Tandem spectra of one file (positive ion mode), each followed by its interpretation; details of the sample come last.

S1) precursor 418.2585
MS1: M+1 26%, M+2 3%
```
88.904 → 9,
92.105 → 12,
98.127 → 7,
117.055 → 17 (C5H9O3+),
135.081 → 60 (C9H11O+),
148.183 → 8,
173.096 → 19 (C12H13O+),
191.107 → 100 (C12H15O2+),
209.117 → 51,
225.263 → 8
```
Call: C24H36NO5+; most likely C24H32O5 as [M+NH4]+. No structure assigned. Likely class: Benzene and substituted derivatives. Retention 1.4 min. Energy setting: 30.
Candidates for C24H32O5 [M+NH4]+, with the chance of each: 0.27 CCCOCC(O)COc1ccc(C(C)(C)c2ccc(OCC3CO3)cc2)cc1; 0.16 CC(C)OCC(O)COc1ccc(C(C)(C)c2ccc(OCC3CO3)cc2)cc1 (in silico); 0.57 not listed

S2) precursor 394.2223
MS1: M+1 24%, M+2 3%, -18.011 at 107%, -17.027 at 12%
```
65.984 → 4,
92.103 → 15,
135.080 → 42 (C9H11O+),
209.117 → 100 (C12H17O3+ from *C(C)(C)c1ccc(OCC(O)CO)cc1),
370.210 → 5
```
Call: C21H28O6, seen as [M+NH4]+; assigned to Bisphenol A bis(2,3-dihydroxypropyl) ether, CC(C)(c1ccc(OCC(O)CO)cc1)c1ccc(OCC(O)CO)cc1. Likely class: Benzene and substituted derivatives. Retention 1.4 min. Energy setting: 30.
Candidates for C21H28O6 [M+NH4]+, with the chance of each: 0.93 Bisphenol A bis(2,3-dihydroxypropyl) ether, CC(C)(c1ccc(OCC(O)CO)cc1)c1ccc(OCC(O)CO)cc1; 0.07 not listed

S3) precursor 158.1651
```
70.066 → 79 (C4H8N+ (loss of C4H12N2)),
72.081 → 90 (C4H10N+ (loss of C4H10N2)),
84.081 → 65 (C5H10N+ (loss of C3H10N2)),
89.108 → 100 (C4H13N2+ (loss of C4H7N)),
98.097 → 17 (C6H12N+ (loss of C2H8N2)),
98.976 → 74,
115.123 → 16 (C6H15N2+ (loss of C2H5N)),
116.108 → 13,
116.972 → 83,
116.986 → 49,
134.958 → 12,
134.996 → 26,
140.107 → 14,
152.968 → 16,
158.165 → 22 (C8H20N3+ precursor)
```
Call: C8H20N3+; most likely C8H19N3 as [M+H]+. No structure assigned. Retention 1.4 min. Energy setting: 30.
Candidates for C8H19N3 [M+H]+, with the chance of each: 0.20 N'-[3-(aziridin-1-yl)propyl]propane-1,3-diamine, NCCCNCCCN1CC1; 0.12 NCC=CCNCCCCN (in silico); 0.68 not listed

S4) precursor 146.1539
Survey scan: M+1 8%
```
58.066 → 27 (C3H8N+ (loss of C5H12O)),
72.081 → 87 (C4H10N+ (loss of C4H10O)),
75.092 → 7,
86.097 → 50 (C5H12N+ (loss of C3H8O)),
92.103 → 5,
100.112 → 32 (C6H14N+ (loss of C2H6O)),
104.107 → 50 (C5H14NO+ (loss of C3H6)),
110.097 → 7,
112.112 → 18 (C7H14N+ (loss of CH6O)),
128.107 → 13,
129.138 → 20,
146.154 → 100 (C8H20NO+ precursor)
```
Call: C8H20NO+; most likely C8H19NO as [M+H]+. No structure assigned. Likely class: Organonitrogen compounds. Retention 1.5 min. Energy setting: 30.

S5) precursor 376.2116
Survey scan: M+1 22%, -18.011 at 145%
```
82.898 → 9,
86.052 → 9,
92.105 → 13,
135.080 → 68 (C9H11O+),
161.096 → 9 (C11H13O+),
171.099 → 11,
177.970 → 7,
191.106 → 100 (C12H15O2+ (loss of C9H15NO3)),
209.117 → 75
```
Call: Ion formula C21H30NO5+; adduct and structure open. Another ion of the same compound would help confirm this. Retention 1.5 min. Energy setting: 30.

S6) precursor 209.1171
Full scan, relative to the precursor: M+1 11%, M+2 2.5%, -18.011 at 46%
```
92.103 → 6,
107.050 → 6 (C7H7O+ (loss of C5H10O2)),
114.969 → 3,
135.080 → 100 (C9H11O+ (loss of C3H6O2)),
149.023 → 61,
149.044 → 5,
167.055 → 24,
196.792 → 3,
209.116 → 15 (C12H17O3+ precursor)
```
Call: Ion formula C12H17O3+; adduct and structure open. Possibly formed in the source. Retention 1.5 min. Energy setting: 30.

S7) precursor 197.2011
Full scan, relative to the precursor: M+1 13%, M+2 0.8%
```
71.086 → 19 (C5H11+ (loss of C7H14N2)),
92.103 → 6,
94.994 → 2,
95.086 → 2 (C7H11+ (loss of C5H14N2)),
98.097 → 15 (C6H12N+ (loss of C6H13N)),
100.113 → 19 (C6H14N+ (loss of C6H11N)),
125.985 → 4,
127.123 → 10 (C7H15N2+ (loss of C5H10)),
128.001 → 3,
132.980 → 4,
197.201 → 100 (C12H25N2+ precursor)
```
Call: Ion formula C12H25N2+; adduct and structure open. Retention 1.5 min. Energy setting: 30.

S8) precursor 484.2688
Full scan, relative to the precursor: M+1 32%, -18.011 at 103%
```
91.055 → 16 (C7H7+),
109.101 → 11 (C8H13+),
135.080 → 57 (C9H11O+),
209.117 → 100 (C12H17O3+),
345.150 → 13,
375.417 → 13
```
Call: C28H38NO6+; most likely C28H34O6 as [M+NH4]+. No structure assigned. Retention 1.5 min. Energy setting: 30.
Candidates for C28H34O6 [M+NH4]+, with the chance of each: 0.22 CC(C)(c1ccc(OCC(O)CO)cc1)c1ccc(OCC(O)COCc2ccccc2)cc1 (in silico); 0.78 not listed

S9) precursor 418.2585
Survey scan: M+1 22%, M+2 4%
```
53.923 → 8,
56.907 → 7,
74.016 → 9,
76.022 → 11,
81.015 → 9,
86.058 → 8,
92.104 → 11,
100.996 → 8,
117.054 → 19 (C5H9O3+),
135.080 → 50 (C9H11O+),
191.106 → 100 (C12H15O2+),
209.118 → 56 (C12H17O3+),
239.180 → 9 (C18H23+ (loss of C6H13NO5)),
246.197 → 9,
260.713 → 11
```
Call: Ion formula C24H36NO5+; adduct and structure open. Another ion of the same compound would help confirm this. Retention 1.6 min. Energy setting: 30.

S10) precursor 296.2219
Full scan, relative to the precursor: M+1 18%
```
93.086 → 25,
107.050 → 100 (C7H7O+ (loss of C10H23NO2)),
149.060 → 63 (C9H9O2+ (loss of C8H21NO)),
225.759 → 28
```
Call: Ion formula C17H30NO3+; adduct and structure open. Retention 1.6 min. Energy setting: 30.

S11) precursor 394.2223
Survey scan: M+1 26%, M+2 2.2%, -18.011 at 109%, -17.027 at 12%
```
92.102 → 8,
135.081 → 33 (C9H11O+),
209.117 → 100 (C12H17O3+ from *C(C)(C)c1ccc(OCC(O)CO)cc1),
260.721 → 4,
261.189 → 4,
278.283 → 4
```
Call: C21H28O6, seen as [M+NH4]+; assigned to Bisphenol A bis(2,3-dihydroxypropyl) ether, CC(C)(c1ccc(OCC(O)CO)cc1)c1ccc(OCC(O)CO)cc1. Retention 1.6 min. Energy setting: 30.
Candidates for C21H28O6 [M+NH4]+, with the chance of each: 0.93 Bisphenol A bis(2,3-dihydroxypropyl) ether, CC(C)(c1ccc(OCC(O)CO)cc1)c1ccc(OCC(O)CO)cc1; 0.07 not listed

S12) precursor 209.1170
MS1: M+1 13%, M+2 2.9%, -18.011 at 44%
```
92.103 → 3,
107.049 → 6 (C7H7O+ (loss of C5H10O2)),
135.080 → 100 (C9H11O+ (loss of C3H6O2)),
149.023 → 72,
167.035 → 3,
209.117 → 21 (C12H17O3+ precursor)
```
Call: Ion formula C12H17O3+; adduct and structure open. Retention 1.7 min. Energy setting: 30.

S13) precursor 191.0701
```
92.101 → 2,
107.050 → 5 (C7H7O+ (loss of C4H4O2)),
121.028 → 2,
135.080 → 18 (C9H11O+ (loss of C2O2)),
149.023 → 100 (C8H5O3+ (loss of C3H6))
```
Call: Ion formula C11H11O3+; adduct and structure open. Retention 1.7 min. Energy setting: 30.
Candidates for C11H12O4 [M+H-H2O]+, with the chance of each: 0.34 2-propoxycarbonylbenzoic acid, CCCOC(=O)c1ccccc1C(=O)O; 0.66 not listed

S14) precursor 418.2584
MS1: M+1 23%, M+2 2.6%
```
50.912 → 6,
66.925 → 7,
92.104 → 11,
117.055 → 13 (C5H9O3+),
135.080 → 47 (C9H11O+),
170.061 → 8 (C11H8NO+),
173.096 → 14 (C12H13O+),
191.107 → 100 (C12H15O2+),
209.117 → 48,
223.828 → 9
```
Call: Ion formula C24H36NO5+; adduct and structure open. Another ion of the same compound would help confirm this. Retention 1.7 min. Energy setting: 30.

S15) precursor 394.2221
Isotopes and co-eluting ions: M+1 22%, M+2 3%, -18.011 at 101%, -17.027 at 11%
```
89.060 → 12,
92.100 → 7,
92.106 → 7,
121.152 → 5,
135.081 → 44 (C9H11O+),
209.117 → 100 (C12H17O3+ from *C(C)(C)c1ccc(OCC(O)CO)cc1)
```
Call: C21H28O6, seen as [M+NH4]+; assigned to Bisphenol A bis(2,3-dihydroxypropyl) ether, CC(C)(c1ccc(OCC(O)CO)cc1)c1ccc(OCC(O)CO)cc1. Retention 1.7 min. Energy setting: 30.
Candidates for C21H28O6 [M+NH4]+, with the chance of each: 0.93 Bisphenol A bis(2,3-dihydroxypropyl) ether, CC(C)(c1ccc(OCC(O)CO)cc1)c1ccc(OCC(O)CO)cc1; 0.07 not listed

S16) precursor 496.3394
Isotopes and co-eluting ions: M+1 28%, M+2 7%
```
59.061 → 14,
79.914 → 21,
87.117 → 17 (C6H15+),
100.969 → 15,
104.107 → 78 (C5H14NO+),
184.074 → 100 (C5H15NO4P+),
334.722 → 20,
404.860 → 22,
496.339 → 21 (C24H51NO7P+ precursor)
```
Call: lysophosphatidylcholine; LPC 16:0; C24H50NO7P; [M+H]+. The spectrum gives chain length, not branching or attachment site. Retention 1.8 min. Energy setting: 30.

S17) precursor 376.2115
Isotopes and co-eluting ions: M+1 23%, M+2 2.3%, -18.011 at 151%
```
92.103 → 15,
135.080 → 64 (C9H11O+),
161.096 → 19 (C11H13O+),
173.096 → 9 (C12H13O+),
179.118 → 8,
183.821 → 7,
191.107 → 100 (C12H15O2+ from *C(C)(C)c1ccc(OCC2CO2)cc1),
209.117 → 71 (C12H17O3+ from *C(C)(C)c1ccc(OCC(O)CO)cc1),
335.087 → 9
```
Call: [M+NH4]+, C21H26O5, CC(C)(c1ccc(OCC(O)CO)cc1)c1ccc(OCC2CO2)cc1, Bisphenol A (2,3-dihydroxypropyl) glycidyl ether [level 2]. Retention 1.8 min. Energy setting: 30.

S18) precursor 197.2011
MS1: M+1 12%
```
57.071 → 2 (C4H9+ (loss of C8H16N2)),
64.945 → 1,
71.086 → 14 (C5H11+ (loss of C7H14N2)),
81.071 → 2 (C6H9+ (loss of C6H16N2)),
83.086 → 2 (C6H11+ (loss of C6H14N2)),
92.102 → 2,
93.122 → 2,
98.097 → 9 (C6H12N+ (loss of C6H13N)),
100.113 → 16 (C6H14N+ (loss of C6H11N)),
125.985 → 3,
127.123 → 9 (C7H15N2+ (loss of C5H10)),
128.000 → 4,
155.995 → 2,
174.006 → 3,
197.201 → 100 (C12H25N2+ precursor)
```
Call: Ion formula C12H25N2+; adduct and structure open. Retention 1.8 min. Energy setting: 30.

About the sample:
Sample origin: Homo sapiens
Mass spectrometer: Thermo Q Exactive Orbitrap
Material: cultured CD34+-derived reticulocytes
Method: lipidomics, positive mode
Extract: MeOH:MeCN:H2O (5:3:2)
Dataset: Complete absence of GLUT1 does not impair human terminal erythroid differentiation
